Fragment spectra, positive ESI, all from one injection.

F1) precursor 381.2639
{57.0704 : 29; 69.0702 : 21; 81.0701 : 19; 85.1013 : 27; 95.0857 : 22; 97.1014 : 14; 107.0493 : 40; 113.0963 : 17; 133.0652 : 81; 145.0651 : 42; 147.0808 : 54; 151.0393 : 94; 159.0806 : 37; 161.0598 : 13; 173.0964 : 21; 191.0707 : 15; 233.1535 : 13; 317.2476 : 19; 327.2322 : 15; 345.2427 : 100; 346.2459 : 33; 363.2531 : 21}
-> The ion is C22H37O5+. Class: Fatty Acyls. Confidence 1.00. It comes off at 5.5 min.
Peak assignments: 57.0704 = C4H9+; 69.0702 = C5H9+; 81.0701 = C6H9+; 85.1013 = C6H13+; 95.0857 = C7H11+; 97.1014 = C7H13+; 107.0493 = C7H7O+; 113.0963 = C7H13O+; 133.0652 = C9H9O+; 145.0651 = C10H9O+; 147.0808 = C10H11O+; 151.0393 = C8H7O3+; 159.0806 = C11H11O+; 161.0598 = C10H9O2+; 173.0964 = C12H13O+; 191.0707 = C11H11O3+; 233.1535 = C15H21O2+; 317.2476 = C21H33O2+; 327.2322 = C22H31O2+; 345.2427 = C22H33O3+; 363.2531 = C22H35O4+

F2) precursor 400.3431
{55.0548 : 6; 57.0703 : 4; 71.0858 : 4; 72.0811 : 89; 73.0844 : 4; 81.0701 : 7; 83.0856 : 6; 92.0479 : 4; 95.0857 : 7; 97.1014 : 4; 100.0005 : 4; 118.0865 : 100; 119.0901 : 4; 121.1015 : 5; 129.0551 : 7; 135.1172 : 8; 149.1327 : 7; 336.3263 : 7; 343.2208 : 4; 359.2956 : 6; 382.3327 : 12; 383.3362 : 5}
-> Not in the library, but it fragments like 3-hydroxyheptadecanoyl valine (CCCCCCCCCCCCCCC(O)CC(=O)NC(C(=O)O)C(C)C) offset by +14.0157 = +CH2. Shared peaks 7, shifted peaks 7. Likely C23H45NO4, observed as [M+H]+. Most simply one more CH2 (methylated form or homolog), position undetermined. The link is tentative. It comes off at 5.8 min.
Peak assignments: 55.0548 = C4H7+; 57.0703 = C4H9+; 71.0858 = C5H11+; 72.0811 = C4H10N+; 81.0701 = C6H9+; 83.0856 = C6H11+; 95.0857 = C7H11+; 97.1014 = C7H13+; 118.0865 = C5H12NO2+; 121.1015 = C9H13+; 135.1172 = C10H15+; 149.1327 = C11H17+; 336.3263 = C22H42NO+; 382.3327 = C23H44NO3+

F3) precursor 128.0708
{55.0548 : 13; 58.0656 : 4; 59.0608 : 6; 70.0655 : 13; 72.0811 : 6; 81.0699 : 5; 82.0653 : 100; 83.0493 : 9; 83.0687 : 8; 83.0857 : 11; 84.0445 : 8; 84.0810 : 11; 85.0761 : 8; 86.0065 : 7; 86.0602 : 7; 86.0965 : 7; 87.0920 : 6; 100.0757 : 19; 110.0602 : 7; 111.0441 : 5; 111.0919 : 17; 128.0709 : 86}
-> The ion is C6H10NO2+. Confidence 1.00. It comes off at 6.2 min.
Peak assignments: 55.0548 = C4H7+; 58.0656 = C3H8N+; 70.0655 = C4H8N+; 72.0811 = C4H10N+; 82.0653 = C5H8N+; 83.0493 = C5H7O+; 84.0445 = C4H6NO+; 84.0810 = C5H10N+; 86.0602 = C4H8NO+; 100.0757 = C5H10NO+; 110.0602 = C6H8NO+; 111.0441 = C6H7O2+; 128.0709 = C6H10NO2+ precursor
Possible structures (probability): N-Isobutyrylglycine, CC(C)C(=O)NCC(=O)O as [M+H-H2O]+, p=0.11; N-butyrylglycine, CCCC(=O)NCC(=O)O as [M+H-H2O]+, p=0.04; Baikiain, O=C(O)C1CC=CCN1 as [M+H]+, p=0.03; other, p=0.82

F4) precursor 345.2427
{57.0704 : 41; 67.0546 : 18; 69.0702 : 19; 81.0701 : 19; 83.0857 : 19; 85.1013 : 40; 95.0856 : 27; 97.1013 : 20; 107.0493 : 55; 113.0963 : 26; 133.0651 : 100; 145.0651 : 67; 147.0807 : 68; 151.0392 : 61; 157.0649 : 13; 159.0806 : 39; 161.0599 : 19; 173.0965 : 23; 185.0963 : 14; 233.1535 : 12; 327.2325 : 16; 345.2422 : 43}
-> The ion is C22H33O3+. Confidence 1.00. Co-elutes with F1, which gives this ion as a fragment: possibly formed in the source. It comes off at 5.5 min.
Peak assignments: 57.0704 = C4H9+; 67.0546 = C5H7+; 69.0702 = C5H9+; 81.0701 = C6H9+; 83.0857 = C6H11+; 85.1013 = C6H13+; 95.0856 = C7H11+; 97.1013 = C7H13+; 107.0493 = C7H7O+; 113.0963 = C7H13O+; 133.0651 = C9H9O+; 145.0651 = C10H9O+; 147.0807 = C10H11O+; 151.0392 = C8H7O3+; 157.0649 = C11H9O+; 159.0806 = C11H11O+; 161.0599 = C10H9O2+; 173.0965 = C12H13O+; 185.0963 = C13H13O+; 233.1535 = C15H21O2+; 327.2325 = C22H31O2+; 345.2422 = C22H33O3+ precursor

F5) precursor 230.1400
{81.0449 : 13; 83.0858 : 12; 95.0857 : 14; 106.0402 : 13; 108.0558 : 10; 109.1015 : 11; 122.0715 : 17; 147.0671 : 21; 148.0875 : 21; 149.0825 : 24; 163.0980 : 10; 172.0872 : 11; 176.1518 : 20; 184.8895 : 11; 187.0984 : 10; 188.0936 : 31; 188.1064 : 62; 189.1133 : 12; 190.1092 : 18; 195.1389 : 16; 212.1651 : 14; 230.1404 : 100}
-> The ion is C12H16N5+. Another ion of the same compound would help confirm this. Confidence 0.93. It comes off at 7.5 min.
Peak assignments: 81.0449 = C4H5N2+; 83.0858 = C6H11+; 95.0857 = C7H11+; 106.0402 = C5H4N3+; 108.0558 = C5H6N3+; 109.1015 = C8H13+; 122.0715 = C6H8N3+; 147.0671 = C7H7N4+; 148.0875 = C8H10N3+; 149.0825 = C7H9N4+; 163.0980 = C8H11N4+; 172.0872 = C10H10N3+; 187.0984 = C10H11N4+; 188.0936 = C9H10N5+; 188.1064 = C10H12N4+•; 189.1133 = C10H13N4+; 230.1404 = C12H16N5+ precursor

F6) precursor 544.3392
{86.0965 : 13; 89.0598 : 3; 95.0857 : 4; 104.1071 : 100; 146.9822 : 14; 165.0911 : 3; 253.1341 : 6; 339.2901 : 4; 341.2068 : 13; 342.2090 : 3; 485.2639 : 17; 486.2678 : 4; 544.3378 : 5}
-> [M+Na]+ of C26H52NO7P. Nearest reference: LPC 18:1; the fit is partial. The chain is known only by its carbons and double bonds. (lysophosphatidylcholine). It comes off at 5.4 min.
Peak assignments: 86.0965 = C5H12N+; 95.0857 = C7H11+; 104.1071 = C5H14NO+; 146.9822 = C2H5NaO4P+; 339.2901 = C21H39O3+; 485.2639 = C23H43NaO7P+; 544.3378 = C26H52NNaO7P+ precursor

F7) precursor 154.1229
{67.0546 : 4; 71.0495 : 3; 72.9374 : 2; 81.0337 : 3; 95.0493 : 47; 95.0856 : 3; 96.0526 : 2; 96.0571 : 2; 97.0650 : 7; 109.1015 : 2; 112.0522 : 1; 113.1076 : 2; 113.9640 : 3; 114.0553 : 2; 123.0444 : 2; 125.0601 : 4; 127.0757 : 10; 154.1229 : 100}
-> The ion is C9H16NO+. Confidence 1.00. It comes off at 5.3 min.
Peak assignments: 67.0546 = C5H7+; 71.0495 = C4H7O+; 81.0337 = C5H5O+; 95.0493 = C6H7O+; 95.0856 = C7H11+; 97.0650 = C6H9O+; 154.1229 = C9H16NO+ precursor

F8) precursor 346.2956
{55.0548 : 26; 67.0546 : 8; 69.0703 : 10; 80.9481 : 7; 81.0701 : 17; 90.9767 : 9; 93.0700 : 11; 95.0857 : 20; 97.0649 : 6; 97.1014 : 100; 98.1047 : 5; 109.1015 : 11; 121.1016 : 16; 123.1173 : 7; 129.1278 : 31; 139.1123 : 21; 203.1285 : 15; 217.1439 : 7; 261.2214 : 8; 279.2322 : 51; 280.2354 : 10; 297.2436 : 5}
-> Ion formula probably C19H40NO4+. Confidence 0.87. It comes off at 5.7 min.
Peak assignments: 55.0548 = C4H7+; 67.0546 = C5H7+; 69.0703 = C5H9+; 81.0701 = C6H9+; 93.0700 = C7H9+; 95.0857 = C7H11+; 97.0649 = C6H9O+; 97.1014 = C7H13+; 109.1015 = C8H13+; 121.1016 = C9H13+; 123.1173 = C9H15+; 129.1278 = C8H17O+; 139.1123 = C9H15O+; 203.1285 = C10H19O4+; 217.1439 = C11H21O4+; 261.2214 = C18H29O+; 279.2322 = C18H31O2+; 297.2436 = C18H33O3+

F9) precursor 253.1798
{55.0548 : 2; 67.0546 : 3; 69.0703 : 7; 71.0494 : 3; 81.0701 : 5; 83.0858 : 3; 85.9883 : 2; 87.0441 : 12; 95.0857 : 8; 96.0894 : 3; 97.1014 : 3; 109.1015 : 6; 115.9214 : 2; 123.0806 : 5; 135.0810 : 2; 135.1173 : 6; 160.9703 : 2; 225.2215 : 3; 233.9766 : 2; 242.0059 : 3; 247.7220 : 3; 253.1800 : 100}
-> The ion is C15H25O3+. Confidence 0.98. It comes off at 5.9 min.
Peak assignments: 55.0548 = C4H7+; 67.0546 = C5H7+; 69.0703 = C5H9+; 71.0494 = C4H7O+; 81.0701 = C6H9+; 83.0858 = C6H11+; 87.0441 = C4H7O2+; 95.0857 = C7H11+; 97.1014 = C7H13+; 109.1015 = C8H13+; 123.0806 = C8H11O+; 135.0810 = C9H11O+; 135.1173 = C10H15+; 253.1800 = C15H25O3+ precursor

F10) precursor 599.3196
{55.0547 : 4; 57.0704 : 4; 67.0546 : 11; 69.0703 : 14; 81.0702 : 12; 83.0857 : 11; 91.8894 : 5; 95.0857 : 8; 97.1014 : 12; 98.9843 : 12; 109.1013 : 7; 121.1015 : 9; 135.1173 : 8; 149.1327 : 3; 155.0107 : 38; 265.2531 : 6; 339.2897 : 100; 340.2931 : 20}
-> [M+H]+ of LPI 18:1, C27H51O12P. Confidence 0.95. It comes off at 5.4 min.
Peak assignments: 55.0547 = C4H7+; 57.0704 = C4H9+; 67.0546 = C5H7+; 69.0703 = C5H9+; 81.0702 = C6H9+; 83.0857 = C6H11+; 95.0857 = C7H11+; 97.1014 = C7H13+; 98.9843 = H4O4P+; 109.1013 = C8H13+; 121.1015 = C9H13+; 135.1173 = C10H15+; 155.0107 = C3H8O5P+; 265.2531 = C18H33O+; 339.2897 = C21H39O3+

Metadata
Sample origin: Homo sapiens
Mass spectrometer: Q Exactive
Preparation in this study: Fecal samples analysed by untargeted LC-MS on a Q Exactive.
Material: feces
Clinical group: inflammatory bowel disease
Project: IBD Stool Samples Metabolomics
